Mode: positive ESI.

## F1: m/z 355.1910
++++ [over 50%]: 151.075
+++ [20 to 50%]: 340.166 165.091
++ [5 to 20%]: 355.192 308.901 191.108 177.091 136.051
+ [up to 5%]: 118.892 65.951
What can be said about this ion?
The ion is C22H27O4+. Elutes at 10.4 min.
Peak formulas, by exact mass: m/z 355.192 C22H27O4+ precursor | m/z 191.108 C12H15O2+ (loss of C10H12O2) | m/z 177.091 C11H13O2+ (loss of C11H14O2) | m/z 165.091 C10H13O2+ (loss of C12H14O2) | m/z 151.075 C9H11O2+

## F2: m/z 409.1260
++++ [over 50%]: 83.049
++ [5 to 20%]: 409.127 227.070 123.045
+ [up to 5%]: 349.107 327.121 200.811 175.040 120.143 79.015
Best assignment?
Ion C21H22NaO7+, likely [M+Na]+ of C21H22O7; structure open. Likely class: Coumarins and derivatives. Elutes at 10.7 min.
Structure candidates for C21H22O7 [M+Na]+, most likely first: CC=C(C)C(=O)OC1C(OC(C)=O)c2c(ccc3ccc(=O)oc23)OC1(C)C: 27% | Samidin, CC(=O)OC1c2c(ccc3ccc(=O)oc23)OC(C)(C)C1OC(=O)C=C(C)C: 22% | CC=C(C)C(=O)OC1C(=O)Oc2c(ccc3c2C=CC(C)(C)O3)C1OC(C)=O: 5% | Isosamidin, CC(=O)OC1C(OC(=O)C=C(C)C)c2c(ccc3ccc(=O)oc23)OC1(C)C: 4% | other: 42%
Peak formulas, by exact mass: m/z 409.127 C21H22NaO7+ precursor | m/z 227.070 C14H11O3+ (loss of C7H11NaO4) | m/z 123.045 C7H7O2+ | m/z 83.049 C5H7O+

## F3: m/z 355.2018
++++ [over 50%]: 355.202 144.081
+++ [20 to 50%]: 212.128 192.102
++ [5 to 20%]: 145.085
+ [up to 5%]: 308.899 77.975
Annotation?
The ion is C21H27N2O3+. Elutes at 2.2 min.
Peak formulas, by exact mass: m/z 355.202 C21H27N2O3+ precursor | m/z 212.128 C11H18NO3+ (loss of C10H9N) | m/z 192.102 C11H14NO2+ (loss of C10H13NO) | m/z 144.081 C10H10N+

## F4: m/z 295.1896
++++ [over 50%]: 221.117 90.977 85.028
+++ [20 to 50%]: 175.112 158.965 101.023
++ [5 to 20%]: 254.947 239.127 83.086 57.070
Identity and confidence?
The ion is C17H27O4+. Elutes at 9.3 min.
Peak formulas, by exact mass: m/z 221.117 C13H17O3+ (loss of C4H10O) | m/z 175.112 C12H15O+ (loss of C5H12O3) | m/z 101.023 C4H5O3+ (loss of C13H22O) | m/z 85.028 C4H5O2+ | m/z 83.086 C6H11+ | m/z 57.070 C4H9+

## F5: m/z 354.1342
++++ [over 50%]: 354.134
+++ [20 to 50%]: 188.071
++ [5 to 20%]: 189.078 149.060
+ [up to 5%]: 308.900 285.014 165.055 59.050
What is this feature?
The ion is C20H20NO5+. Elutes at 1.2 min.
Peak formulas, by exact mass: m/z 354.134 C20H20NO5+ precursor | m/z 189.078 C11H11NO2+• | m/z 188.071 C11H10NO2+ (loss of C9H10O3) | m/z 165.055 C9H9O3+ (loss of C11H11NO2) | m/z 149.060 C9H9O2+ | m/z 59.050 C3H7O+

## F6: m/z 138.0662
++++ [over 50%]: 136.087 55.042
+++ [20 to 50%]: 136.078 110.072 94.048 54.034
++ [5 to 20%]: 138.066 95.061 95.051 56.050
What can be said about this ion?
Ion C6H8N3O+, likely [M+H]+ of C6H7N3O; structure open. Elutes at 0.3 min.
Structure candidates for C6H7N3O [M+H]+, most likely first: O=C1NCCc2cncn21: 28% | 3a,5-dihydro-1H-pyrazolo[1,5-a]pyrazin-4-one, O=C1NC=CN2NC=CC12: 9% | 1,4,5,6-tetrahydropyrrolo[3,2-c]pyrazole-3-carbaldehyde, O=Cc1n[nH]c2c1NCC2: 4% | other: 59%
Peak formulas, by exact mass: m/z 138.066 C6H8N3O+ precursor | m/z 110.072 C5H8N3+ (loss of CO) | m/z 95.061 C5H7N2+ (loss of HNCO) | m/z 56.050 C3H6N+ (loss of C3H2N2O) | m/z 54.034 C3H4N+ (loss of C3H4N2O)

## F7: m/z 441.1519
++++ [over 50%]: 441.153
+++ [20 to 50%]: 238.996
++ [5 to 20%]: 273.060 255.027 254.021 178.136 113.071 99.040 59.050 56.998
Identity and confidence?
The ion is C22H26NaO8+. Elutes at 9.6 min.
Structure candidates for C22H26O8 [M+Na]+, most likely first: Byakangelicinn 2'-(3-methylbutanoate), COc1c2ccoc2c(OCC(OC(=O)CC(C)C)C(C)(C)O)c2oc(=O)ccc12: 22% | other: 78%
Peak formulas, by exact mass: m/z 441.153 C22H26NaO8+ precursor | m/z 273.060 C11H13O8+ (loss of C11H13Na) | m/z 255.027 C12H8NaO5+ (loss of C10H18O3) | m/z 178.136 C12H18O+• | m/z 59.050 C3H7O+

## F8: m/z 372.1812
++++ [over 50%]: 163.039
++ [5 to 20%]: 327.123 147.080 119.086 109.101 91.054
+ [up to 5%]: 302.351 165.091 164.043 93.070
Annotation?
The ion is C21H26NO5+. Likely class: Coumarins and derivatives. Elutes at 8.3 min.
Peak formulas, by exact mass: m/z 327.123 C19H19O5+ (loss of C2H7N) | m/z 163.039 C9H7O3+ | m/z 147.080 C10H11O+ | m/z 119.086 C9H11+ | m/z 109.101 C8H13+ | m/z 91.054 C7H7+

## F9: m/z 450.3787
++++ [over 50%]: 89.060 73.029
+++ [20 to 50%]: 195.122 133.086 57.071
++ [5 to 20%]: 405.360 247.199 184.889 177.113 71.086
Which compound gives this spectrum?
Ion C24H52NO6+, likely [M+NH4]+ of C24H48O6; structure open. Likely class: Carboxylic acids and derivatives. Elutes at 18.4 min.
Structure candidates for C24H48O6 [M+NH4]+, most likely first: CCCCCCCCCCCCCCCOCCOCCOCCOCCOC=O (in silico): 20% | other: 80%
Peak formulas, by exact mass: m/z 195.122 C8H19O5+ | m/z 73.029 C3H5O2+ | m/z 71.086 C5H11+ | m/z 57.071 C4H9+

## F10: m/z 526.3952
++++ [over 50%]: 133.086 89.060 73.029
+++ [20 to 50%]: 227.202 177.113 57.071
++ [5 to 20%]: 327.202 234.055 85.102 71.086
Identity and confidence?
Ion C26H56NO9+, likely [M+NH4]+ of C26H52O9; structure open. Likely class: Carboxylic acids and derivatives. Elutes at 14.2 min.
Structure candidates for C26H52O9 [M+NH4]+, most likely first: CCCCCCCCCCCOCCOCCOCCOCCOCCOCCOCCOC=O (in silico): 9% | CCCCCCCCCCCC(=O)OCCOCCOCCOCCOCCOCCOCCO: 6% | other: 85%
Peak formulas, by exact mass: m/z 327.202 C14H31O8+ (loss of C12H25NO) | m/z 177.113 C8H17O4+ | m/z 133.086 C6H13O3+ | m/z 89.060 C4H9O2+ | m/z 85.102 C6H13+ | m/z 73.029 C3H5O2+ | m/z 71.086 C5H11+ | m/z 57.071 C4H9+

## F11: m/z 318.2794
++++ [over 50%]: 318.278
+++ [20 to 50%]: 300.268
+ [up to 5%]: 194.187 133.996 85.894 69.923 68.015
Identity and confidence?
The ion is C21H36NO+. Elutes at 7.6 min.
Peak formulas, by exact mass: m/z 318.278 C21H36NO+ precursor | m/z 300.268 C21H34N+ (loss of H2O)

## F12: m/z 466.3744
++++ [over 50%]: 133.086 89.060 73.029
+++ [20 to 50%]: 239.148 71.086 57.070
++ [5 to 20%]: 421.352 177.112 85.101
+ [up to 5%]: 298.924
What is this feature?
Ion C24H52NO7+, likely [M+NH4]+ of C24H48O7; structure open. Likely class: Carboxylic acids and derivatives. Elutes at 16.4 min.
Structure candidates for C24H48O7 [M+NH4]+, most likely first: CCCCCCCCCCCCCC(=O)OCCOCCOCCOCCOCCO: 7% | CCCCCCCCCCCCCOCCOCCOCCOCCOCCOC=O (in silico): 7% | CCCCCCCCCCCCOCCOCCOCCOCCOCCOC(C)=O: 4% | other: 82%
Peak formulas, by exact mass: m/z 421.352 C23H49O6+ (loss of CH3NO) | m/z 239.148 C10H23O6+ | m/z 85.101 C6H13+ | m/z 73.029 C3H5O2+ | m/z 71.086 C5H11+ | m/z 57.070 C4H9+

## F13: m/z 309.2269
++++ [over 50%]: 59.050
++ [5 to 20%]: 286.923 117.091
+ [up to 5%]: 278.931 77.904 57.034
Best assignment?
Ion C15H33O6+, likely [M+H]+ of C15H32O6; structure open. Likely class: Organooxygen compounds. Elutes at 2.7 min.
Structure candidates for C15H32O6 [M+H]+, most likely first: PPG (5), CC(O)COC(C)COC(C)COC(C)COC(C)CO: 28% | CC(O)COCC(C)OC(C)COCC(C)OC(C)CO: 8% | CC(O)COC(C)COCC(C)OCC(C)OCC(C)O: 4% | OCCCOCCCOCCCOCCCOCCCO: 3% | other: 57%
Peak formulas, by exact mass: m/z 117.091 C6H13O2+ (loss of C9H20O4) | m/z 59.050 C3H7O+ | m/z 57.034 C3H5O+

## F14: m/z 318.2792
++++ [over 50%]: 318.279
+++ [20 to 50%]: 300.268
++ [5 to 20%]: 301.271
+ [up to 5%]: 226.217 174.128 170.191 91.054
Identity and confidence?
The ion is C21H36NO+. Likely class: Organonitrogen compounds. Elutes at 8.3 min.
Peak formulas, by exact mass: m/z 318.279 C21H36NO+ precursor | m/z 300.268 C21H34N+ (loss of H2O) | m/z 226.217 C14H28NO+ (loss of C7H8) | m/z 170.191 C11H24N+ (loss of C10H12O)

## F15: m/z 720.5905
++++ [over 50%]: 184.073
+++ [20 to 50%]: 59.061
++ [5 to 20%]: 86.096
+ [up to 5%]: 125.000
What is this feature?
Level 3: PC O-32:0 | C40H82NO7P | [M+H]+. Elutes at 18.1 min.
Peak formulas, by exact mass: m/z 184.073 C5H15NO4P+ | m/z 86.096 C5H12N+

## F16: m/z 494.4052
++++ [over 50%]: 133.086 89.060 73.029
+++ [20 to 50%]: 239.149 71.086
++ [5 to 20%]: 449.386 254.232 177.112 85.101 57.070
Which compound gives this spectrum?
Ion C26H56NO7+, likely [M+NH4]+ of C26H52O7; structure open. Likely class: Carboxylic acids and derivatives. Elutes at 18.3 min.
Structure candidates for C26H52O7 [M+NH4]+, most likely first: CCCCCCCCCCCCCCCOCCOCCOCCOCCOCCOC=O (in silico): 9% | CCCCCCCCCCCCCCCC(=O)OCCOCCOCCOCCOCCO: 5% | other: 86%
Peak formulas, by exact mass: m/z 239.149 C10H23O6+ | m/z 85.101 C6H13+ | m/z 73.029 C3H5O2+ | m/z 71.086 C5H11+ | m/z 57.070 C4H9+

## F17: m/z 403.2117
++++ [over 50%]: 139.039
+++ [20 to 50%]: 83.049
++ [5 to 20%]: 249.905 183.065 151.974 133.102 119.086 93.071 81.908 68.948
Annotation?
The ion is C23H31O6+. Elutes at 9.9 min.
Structure candidates, most likely first: COc1cc(=O)oc(C2(C)OC2C(C)=CC(C)=CC2(C)OC(C)C3(C)OC23)c1C as [M+H]+: 21% | COc1cc(=O)oc(C(C)=CC(C)(O)C(O)C(C)=CC2(C)OC(C)C3(C)OC23)c1C as [M+H-H2O]+: 8% | Citreoviridin, COc1cc(=O)oc(C=CC=CC=CC(C)=CC2(C)OC(C)C(C)(O)C2O)c1C as [M+H]+: 8% | Citreoviridin 1b, COc1cc(C=CC=CC=CC(C)=CC2(C)OC(C)C(C)(O)C2O)oc(=O)c1C as [M+H]+: 4% | other: 59%
Peak formulas, by exact mass: m/z 183.065 C9H11O4+ | m/z 139.039 C7H7O3+ | m/z 133.102 C10H13+ | m/z 119.086 C9H11+ | m/z 93.071 C7H9+ | m/z 83.049 C5H7O+

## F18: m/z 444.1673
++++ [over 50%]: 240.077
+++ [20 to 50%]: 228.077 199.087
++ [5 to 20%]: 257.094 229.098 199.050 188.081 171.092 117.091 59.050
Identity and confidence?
Ion C24H22N5O4+, likely [M+H]+ of C24H21N5O4; structure open. Likely class: Diazanaphthalenes. Elutes at 5.5 min.
Peak formulas, by exact mass: m/z 240.077 C13H10N3O2+ | m/z 229.098 C13H13N2O2+ | m/z 228.077 C12H10N3O2+ | m/z 199.087 C12H11N2O+ | m/z 199.050 C11H7N2O2+ | m/z 188.081 C10H10N3O+ | m/z 171.092 C11H11N2+ | m/z 117.091 C6H13O2+ | m/z 59.050 C3H7O+

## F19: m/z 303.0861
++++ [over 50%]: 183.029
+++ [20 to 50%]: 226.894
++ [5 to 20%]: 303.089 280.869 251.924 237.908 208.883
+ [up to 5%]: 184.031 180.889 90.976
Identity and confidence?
Ion C16H15O6+, likely [M+H]+ of C16H14O6; structure open. Elutes at 6.5 min.
Peak formulas, by exact mass: m/z 303.089 C16H15O6+ precursor | m/z 183.029 C8H7O5+ (loss of C8H8O)

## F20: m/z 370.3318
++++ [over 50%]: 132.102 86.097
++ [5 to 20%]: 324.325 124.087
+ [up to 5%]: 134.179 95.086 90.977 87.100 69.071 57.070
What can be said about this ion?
Ion C22H44NO3+, likely [M+H]+ of C22H43NO3; structure open. Likely class: Carboxylic acids and derivatives. Elutes at 16.4 min.
Structure candidates for C22H43NO3 [M+H]+, most likely first: Leu-C16:0, CCCCCCCCCCCCCCCC(=O)NC(CC(C)C)C(=O)O: 30% | N-Palmitoyl isoleucine, CCCCCCCCCCCCCCCC(=O)NC(C(=O)O)C(C)CC: 9% | other: 61%
Peak formulas, by exact mass: m/z 132.102 C6H14NO2+ | m/z 86.097 C5H12N+

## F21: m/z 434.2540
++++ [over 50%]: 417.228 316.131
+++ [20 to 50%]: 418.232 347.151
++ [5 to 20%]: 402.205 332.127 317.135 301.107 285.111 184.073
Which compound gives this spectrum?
Best ion formula, uncertain: C24H36NO6+. This ion alone may not settle the call. Elutes at 13.0 min.
Peak formulas, by exact mass: m/z 417.228 C24H33O6+ (loss of NH3) | m/z 402.205 C23H30O6+• | m/z 316.131 C18H20O5+•

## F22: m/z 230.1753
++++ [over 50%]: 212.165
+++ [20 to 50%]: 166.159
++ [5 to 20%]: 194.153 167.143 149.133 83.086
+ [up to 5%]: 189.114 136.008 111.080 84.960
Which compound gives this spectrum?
Ion C12H24NO3+, likely [M+H]+ of C12H23NO3; structure open. Likely class: Fatty Acyls. Elutes at 4.8 min.
Structure candidates for C12H23NO3 [M+H]+, most likely first: 12-amino-12-oxododecanoic acid, NC(=O)CCCCCCCCCCC(=O)O (in silico): 21% | other: 79%
Peak formulas, by exact mass: m/z 212.165 C12H22NO2+ (loss of H2O) | m/z 194.153 C12H20NO+ (loss of 2 H2O) | m/z 167.143 C11H19O+ (loss of CH5NO2) | m/z 166.159 C11H20N+ (loss of CH2O2 + H2O) | m/z 149.133 C11H17+ (loss of CH7NO3) | m/z 111.080 C7H11O+ (loss of C5H13NO2) | m/z 83.086 C6H11+ (loss of C6H13NO3)

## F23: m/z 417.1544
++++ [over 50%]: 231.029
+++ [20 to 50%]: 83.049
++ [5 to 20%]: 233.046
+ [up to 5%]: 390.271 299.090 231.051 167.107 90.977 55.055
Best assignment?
[M+H]+, C22H24O8, c1coc2c(OCC(OC(=O)C(C)=CC)C(C)(C)O)c3oc(=O)ccc3c(OC)c12, [3-hydroxy-1-(4-methoxy-7-oxofuro[3,2-g]chromen-9-yl)oxy-3-methylbutan-2-yl] (E)-2-methylbut-2-enoate [level 2] Stereochemistry is not determined. Belongs to Phenylpropanoids and polyketides / Coumarins and derivatives. Elutes at 8.9 min.
Peak formulas, by exact mass: m/z 233.046 C12H9O5+ (loss of C10H16O3) | m/z 231.029 C12H7O5+ (loss of C10H18O3) | m/z 167.107 C10H15O2+ | m/z 83.049 C5H7O+ | m/z 55.055 C4H7+

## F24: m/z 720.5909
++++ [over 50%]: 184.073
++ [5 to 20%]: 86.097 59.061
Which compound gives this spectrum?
Lipid: PC O-32:0 (C40H82NO7P, [M+H]+). Elutes at 18.5 min.
Peak formulas, by exact mass: m/z 184.073 C5H15NO4P+ | m/z 86.097 C5H12N+

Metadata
Acquired on: Q-Exactive plus
Run details: run type: standard; method: MS1 resolution 35K, TOP4; material: NIH standard mixture; dose: concentration level 4
Project: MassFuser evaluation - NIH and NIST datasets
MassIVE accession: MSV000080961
